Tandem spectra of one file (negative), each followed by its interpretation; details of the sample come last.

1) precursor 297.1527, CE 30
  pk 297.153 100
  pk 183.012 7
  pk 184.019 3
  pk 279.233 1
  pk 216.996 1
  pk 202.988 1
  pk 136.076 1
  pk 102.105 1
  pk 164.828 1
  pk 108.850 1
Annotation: Likely formula C16H26O3S ([M-H]-, ion C16H25O3S-). Observed at 94 s.
Candidates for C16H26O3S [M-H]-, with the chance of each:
  0.18 4-decan-2-ylbenzenesulfonic acid, CCCCCCCCC(C)c1ccc(S(=O)(=O)O)cc1
  0.07 4-decan-3-ylbenzenesulfonic acid, CCCCCCCC(CC)c1ccc(S(=O)(=O)O)cc1
  0.05 C10-LAS, CCCCCCC(CCC)c1ccc(S(=O)(=O)O)cc1
  0.03 4-decan-5-ylbenzenesulfonic acid, CCCCCC(CCCC)c1ccc(S(=O)(=O)O)cc1
  0.67 not listed

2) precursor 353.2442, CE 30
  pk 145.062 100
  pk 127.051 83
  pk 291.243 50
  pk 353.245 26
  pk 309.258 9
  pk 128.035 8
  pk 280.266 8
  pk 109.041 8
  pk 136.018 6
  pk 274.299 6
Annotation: The ion is C19H33N2O4-. Possibly formed in the source. Observed at 96 s.

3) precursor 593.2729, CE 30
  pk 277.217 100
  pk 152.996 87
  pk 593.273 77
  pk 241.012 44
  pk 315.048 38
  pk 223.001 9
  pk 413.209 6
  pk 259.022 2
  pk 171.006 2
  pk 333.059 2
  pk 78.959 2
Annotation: lysophosphatidylinositol; LPI 18:3; C27H47O12P; [M-H]-. Observed at 88 s.

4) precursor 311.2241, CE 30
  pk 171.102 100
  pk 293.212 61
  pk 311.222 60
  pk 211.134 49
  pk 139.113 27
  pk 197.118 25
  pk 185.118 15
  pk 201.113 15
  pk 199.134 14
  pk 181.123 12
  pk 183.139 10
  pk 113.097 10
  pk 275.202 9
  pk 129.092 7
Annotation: The ion is C18H31O4-. Possibly formed in the source. Observed at 86 s.

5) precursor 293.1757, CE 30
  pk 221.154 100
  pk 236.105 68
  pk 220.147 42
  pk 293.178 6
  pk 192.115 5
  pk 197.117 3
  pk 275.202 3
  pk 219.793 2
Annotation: Formula only (level 4): ion C17H25O4-; adduct uncertain. Observed at 85 s.

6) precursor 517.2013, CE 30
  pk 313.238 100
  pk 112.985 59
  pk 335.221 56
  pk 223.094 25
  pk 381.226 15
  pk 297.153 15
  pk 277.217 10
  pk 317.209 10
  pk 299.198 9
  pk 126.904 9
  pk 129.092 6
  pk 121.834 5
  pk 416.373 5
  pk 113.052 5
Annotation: Unassigned. Observed at 84 s.

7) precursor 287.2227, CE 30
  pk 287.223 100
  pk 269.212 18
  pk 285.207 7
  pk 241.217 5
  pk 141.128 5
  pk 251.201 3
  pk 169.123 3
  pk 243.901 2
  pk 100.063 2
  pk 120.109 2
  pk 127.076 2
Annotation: The ion is C16H31O4-. Class: Fatty Acyls. Observed at 78 s.

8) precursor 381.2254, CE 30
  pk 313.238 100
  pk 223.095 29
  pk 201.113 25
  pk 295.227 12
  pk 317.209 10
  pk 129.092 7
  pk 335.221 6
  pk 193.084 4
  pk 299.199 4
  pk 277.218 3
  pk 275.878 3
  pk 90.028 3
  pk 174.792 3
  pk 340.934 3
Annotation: The ion is C19H34NaO6-. Class: Fatty Acyls. This ion alone may not settle the call. Observed at 95 s.

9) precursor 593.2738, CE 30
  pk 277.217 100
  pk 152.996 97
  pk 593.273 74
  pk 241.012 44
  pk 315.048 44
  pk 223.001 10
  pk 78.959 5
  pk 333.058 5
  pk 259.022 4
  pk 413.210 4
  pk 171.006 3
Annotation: Fragment formulas: 315.048 C9H16O10P-, 277.217 C18H29O2-, 241.012 C6H10O8P-, 152.996 C3H6O5P-. LPI 18:3, C27H47O12P, [M-H]-; lysophosphatidylinositol by its class-specific fragments. Double-bond position and branching are not determined. Observed at 95 s.

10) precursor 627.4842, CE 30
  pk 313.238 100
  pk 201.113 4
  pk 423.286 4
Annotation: Assigned ions: 313.238 C18H33O4-, 201.113 C10H17O4-. The ion is C36H67O8-. Observed at 90 s.

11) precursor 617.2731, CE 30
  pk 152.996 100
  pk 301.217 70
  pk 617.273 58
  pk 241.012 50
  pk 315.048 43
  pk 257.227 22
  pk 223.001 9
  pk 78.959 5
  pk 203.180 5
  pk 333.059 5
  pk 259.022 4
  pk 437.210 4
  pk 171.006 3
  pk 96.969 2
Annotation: Peaks explained: 315.048 C9H16O10P-, 301.217 C20H29O2-, 241.012 C6H10O8P-, 152.996 C3H6O5P-. Level 3: LPI 20:5 | C29H47O12P | [M-H]-. Observed at 81 s.

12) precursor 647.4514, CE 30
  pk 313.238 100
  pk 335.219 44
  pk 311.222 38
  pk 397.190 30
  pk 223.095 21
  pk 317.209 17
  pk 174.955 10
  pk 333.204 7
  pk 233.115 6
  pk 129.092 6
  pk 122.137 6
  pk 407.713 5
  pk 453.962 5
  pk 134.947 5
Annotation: Not annotated. Observed at 84 s.

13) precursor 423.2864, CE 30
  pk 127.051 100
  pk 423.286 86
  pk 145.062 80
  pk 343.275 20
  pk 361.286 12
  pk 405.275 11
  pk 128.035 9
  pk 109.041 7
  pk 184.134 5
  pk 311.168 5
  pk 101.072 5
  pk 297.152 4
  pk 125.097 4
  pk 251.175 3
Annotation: Fragment formulas: 343.275 C22H35N2O-, 145.062 C5H9N2O3-, 127.051 C5H7N2O2-. Likely formula C23H40N2O5 ([M-H]-, ion C23H39N2O5-). Observed at 92 s.

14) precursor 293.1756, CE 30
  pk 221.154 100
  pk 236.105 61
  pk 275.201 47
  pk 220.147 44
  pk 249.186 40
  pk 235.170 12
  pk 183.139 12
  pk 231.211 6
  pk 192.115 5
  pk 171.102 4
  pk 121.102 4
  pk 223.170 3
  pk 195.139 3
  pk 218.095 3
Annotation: Fragments: 249.186 C16H25O2-, 221.154 C14H21O2-. The ion is C17H25O4-. Observed at 94 s.
Candidates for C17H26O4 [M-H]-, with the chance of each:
  0.19 CC(C)(C)C1=CC(O)(CCC(=O)O)C=C(C(C)(C)C)C1=O
  0.03 (3,5-ditert-butyl-4-hydroxyphenyl) 3-hydroxypropanoate, CC(C)(C)c1cc(OC(=O)CCO)cc(C(C)(C)C)c1O
  0.78 not listed

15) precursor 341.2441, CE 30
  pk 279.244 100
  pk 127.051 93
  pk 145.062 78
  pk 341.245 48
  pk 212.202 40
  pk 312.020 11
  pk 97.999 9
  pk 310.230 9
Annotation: Likely formula C18H34N2O4 ([M-H]-, ion C18H33N2O4-). Class: Carboxylic acids and derivatives. Observed at 96 s.
Candidates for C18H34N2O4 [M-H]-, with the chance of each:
  0.15 5-amino-5-oxo-2-(tridecanoylamino)pentanoic acid, CCCCCCCCCCCCC(=O)NC(CCC(N)=O)C(=O)O (in silico)
  0.85 not listed

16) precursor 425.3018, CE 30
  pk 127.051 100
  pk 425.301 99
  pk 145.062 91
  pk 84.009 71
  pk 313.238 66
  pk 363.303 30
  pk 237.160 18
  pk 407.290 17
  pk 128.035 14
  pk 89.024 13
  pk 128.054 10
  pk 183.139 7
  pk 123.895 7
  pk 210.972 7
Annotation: Likely formula C23H42N2O5 ([M-H]-, ion C23H41N2O5-). Class: Carboxylic acids and derivatives. Observed at 85 s.
Candidates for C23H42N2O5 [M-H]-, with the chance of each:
  0.05 CCCCCCCCC1OC1CCCCCCCC(=O)NC(CCC(N)=O)C(=O)O (in silico)
  0.95 not listed

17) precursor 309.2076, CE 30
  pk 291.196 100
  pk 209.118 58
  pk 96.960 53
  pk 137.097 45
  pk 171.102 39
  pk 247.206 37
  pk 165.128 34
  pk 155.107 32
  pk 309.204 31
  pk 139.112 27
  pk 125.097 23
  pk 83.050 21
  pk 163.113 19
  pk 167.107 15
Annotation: The ion is C18H29O4-. Observed at 91 s.

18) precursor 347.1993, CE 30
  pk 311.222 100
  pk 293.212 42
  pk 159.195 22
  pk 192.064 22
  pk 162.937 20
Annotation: Fragment formulas: 311.222 C18H31O4-, 293.212 C18H29O3-. The ion is C18H32ClO4-. Observed at 79 s.

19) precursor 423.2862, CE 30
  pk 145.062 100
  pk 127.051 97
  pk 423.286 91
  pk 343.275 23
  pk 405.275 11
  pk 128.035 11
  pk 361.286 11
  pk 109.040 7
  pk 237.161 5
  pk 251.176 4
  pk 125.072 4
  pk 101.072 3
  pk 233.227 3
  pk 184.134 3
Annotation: Peaks explained: 405.275 C23H37N2O4-, 343.275 C22H35N2O-, 145.062 C5H9N2O3-, 127.051 C5H7N2O2-. The ion is C23H39N2O5-. Observed at 84 s.

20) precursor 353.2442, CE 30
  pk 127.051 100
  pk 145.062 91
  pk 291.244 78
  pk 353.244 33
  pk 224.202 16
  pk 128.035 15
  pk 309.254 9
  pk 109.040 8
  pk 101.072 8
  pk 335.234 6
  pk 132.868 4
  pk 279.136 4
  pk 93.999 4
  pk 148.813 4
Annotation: The ion is C19H33N2O4-. Possibly formed in the source. Observed at 89 s.

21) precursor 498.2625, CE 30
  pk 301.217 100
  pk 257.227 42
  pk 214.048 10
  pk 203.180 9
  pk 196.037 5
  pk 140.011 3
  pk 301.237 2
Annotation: [M-H]- of LPE 20:5, C25H42NO7P (rule-based lipid annotation). Observed at 98 s.

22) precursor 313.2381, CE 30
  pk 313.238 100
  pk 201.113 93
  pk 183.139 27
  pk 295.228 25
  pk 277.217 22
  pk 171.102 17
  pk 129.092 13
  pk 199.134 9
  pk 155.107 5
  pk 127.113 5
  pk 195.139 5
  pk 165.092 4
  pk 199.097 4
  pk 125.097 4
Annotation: The ion is C18H33O4-. Class: Fatty Acyls. Observed at 97 s.

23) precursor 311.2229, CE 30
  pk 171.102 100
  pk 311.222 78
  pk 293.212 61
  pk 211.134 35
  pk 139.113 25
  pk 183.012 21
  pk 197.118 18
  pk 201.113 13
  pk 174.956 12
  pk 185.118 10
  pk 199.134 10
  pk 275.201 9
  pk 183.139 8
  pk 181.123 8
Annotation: The ion is C18H31O4-. Observed at 93 s.

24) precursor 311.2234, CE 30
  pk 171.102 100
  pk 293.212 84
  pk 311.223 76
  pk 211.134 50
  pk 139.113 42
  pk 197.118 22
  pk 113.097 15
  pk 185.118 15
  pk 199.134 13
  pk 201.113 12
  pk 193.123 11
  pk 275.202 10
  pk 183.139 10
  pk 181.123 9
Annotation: The ion is C18H31O4-. Observed at 79 s.

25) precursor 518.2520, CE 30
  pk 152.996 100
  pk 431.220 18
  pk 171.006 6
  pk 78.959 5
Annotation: Main product ions: 431.220 C21H36O7P-, 171.006 C3H8O6P-, 152.996 C3H6O5P-. [M-H]- of LPS 18:3, C24H42NO9P. Observed at 94 s.

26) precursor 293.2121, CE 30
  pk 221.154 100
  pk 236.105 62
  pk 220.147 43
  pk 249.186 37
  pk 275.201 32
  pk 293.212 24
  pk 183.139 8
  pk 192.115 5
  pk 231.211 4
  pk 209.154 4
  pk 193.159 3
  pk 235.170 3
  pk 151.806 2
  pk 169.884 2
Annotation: Main product ions: 275.201 C18H27O2-, 249.186 C16H25O2-, 221.154 C14H21O2-, 183.139 C11H19O2-. Likely formula C18H30O3 ([M-H]-, ion C18H29O3-). Observed at 90 s.

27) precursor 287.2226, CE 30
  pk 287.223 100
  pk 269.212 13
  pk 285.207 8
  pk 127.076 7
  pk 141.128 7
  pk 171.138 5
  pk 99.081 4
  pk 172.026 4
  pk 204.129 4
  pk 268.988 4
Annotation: Fragments: 269.212 C16H29O3-, 171.138 C10H19O2-, 141.128 C9H17O-, 127.076 C7H11O2-. The ion is C16H31O4-. Class: Fatty Acyls. Observed at 85 s.

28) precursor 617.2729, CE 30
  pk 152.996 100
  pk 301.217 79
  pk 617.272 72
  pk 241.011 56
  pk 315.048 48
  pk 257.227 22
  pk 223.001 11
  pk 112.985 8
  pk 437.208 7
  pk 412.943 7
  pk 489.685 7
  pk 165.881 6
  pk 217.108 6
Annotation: LPI 20:5, C29H47O12P, [M-H]-; lysophosphatidylinositol by its class-specific fragments. Observed at 89 s.

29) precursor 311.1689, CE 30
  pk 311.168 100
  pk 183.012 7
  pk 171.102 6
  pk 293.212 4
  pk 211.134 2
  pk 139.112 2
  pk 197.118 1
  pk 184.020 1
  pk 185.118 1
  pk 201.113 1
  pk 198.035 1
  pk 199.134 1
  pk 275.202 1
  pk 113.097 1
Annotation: Likely formula C17H28O3S ([M-H]-, ion C17H27O3S-). Observed at 97 s.
Candidates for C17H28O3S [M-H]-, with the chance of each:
  0.08 4-undecan-2-ylbenzenesulfonic acid, CCCCCCCCCC(C)c1ccc(S(=O)(=O)O)cc1
  0.06 4-undecan-3-ylbenzenesulfonic acid, CCCCCCCCC(CC)c1ccc(S(=O)(=O)O)cc1
  0.86 not listed

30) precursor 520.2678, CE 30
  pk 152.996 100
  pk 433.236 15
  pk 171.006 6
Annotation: Fragment formulas: 433.236 C21H38O7P-, 171.006 C3H8O6P-, 152.996 C3H6O5P-. The ion is C24H43NO9P-. Observed at 96 s.

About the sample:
Organism or sample type: Helicoverpa armigera
Instrument: Thermo Fusion Tribrid Orbitrap
Medium: artificial diet
Treatment: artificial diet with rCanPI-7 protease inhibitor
Time: early response (0.5-6 h)
Method: negative mode
Material: whole larvae
Sample: sample source: Early
Study: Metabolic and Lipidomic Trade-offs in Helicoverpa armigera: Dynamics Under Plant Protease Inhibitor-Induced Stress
